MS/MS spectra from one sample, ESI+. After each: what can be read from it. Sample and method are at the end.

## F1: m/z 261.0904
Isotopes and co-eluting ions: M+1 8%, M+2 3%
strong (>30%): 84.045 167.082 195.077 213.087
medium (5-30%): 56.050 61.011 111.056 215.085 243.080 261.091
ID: Likely formula C10H16N2O4S ([M+H]+, ion C10H17N2O4S+). Estimated probability 0.97. Retention time: 1.1 min. Energy setting: 57.
Annotated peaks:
56.050 C3H6N+
61.011 C2H5S+
84.045 C4H6NO+
111.056 C5H7N2O+
167.082 C8H11N2O2+ (C2H6O2S lost)
195.077 C9H11N2O3+ (CH6OS lost)
213.087 C9H13N2O4+ (CH4S lost)
215.085 C9H15N2O2S+ (CH2O2 lost)
243.080 C10H15N2O3S+ (H2O lost)
261.091 C10H17N2O4S+ (precursor)
Possible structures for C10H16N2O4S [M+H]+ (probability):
CSCCC1NC(=O)C(CCC(=O)O)NC1=O (in silico), p=0.17
other, p=0.83

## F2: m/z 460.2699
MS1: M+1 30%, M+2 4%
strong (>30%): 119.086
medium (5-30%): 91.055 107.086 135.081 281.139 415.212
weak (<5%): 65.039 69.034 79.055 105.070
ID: Level 4: C26H38NO6+. Retention time: 0.4 min. Energy setting: 57.
Annotated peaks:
69.034 C4H5O+
91.055 C7H7+
107.086 C8H11+
119.086 C9H11+
135.081 C9H11O+
281.139 C15H21O5+
415.212 C24H31O6+ (C2H7N lost)

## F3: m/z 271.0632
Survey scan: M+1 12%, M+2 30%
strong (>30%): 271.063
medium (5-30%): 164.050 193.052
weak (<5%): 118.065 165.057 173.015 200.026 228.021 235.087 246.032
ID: Precursor ion composition C15H12ClN2O+; no structure assigned. Retention time: 0.8 min. Energy setting: 57.
Annotated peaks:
118.065 C8H8N+
173.015 C11H6Cl+ (C4H6N2O lost)
200.026 C12H7ClN+ (C3H5NO lost)
228.021 C13H7ClNO+ (C2H5N lost)
235.087 C15H11N2O+ (HCl lost)
271.063 C15H12ClN2O+ (precursor)

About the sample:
Instrument: Thermo Q Exactive HF hybrid Orbitrap
Medium: Brain Heart Infusion
Material: bacterial growth medium
Dose: 20 µM
Run type: medium control
Treatment: Loxapinesuccinate
Project: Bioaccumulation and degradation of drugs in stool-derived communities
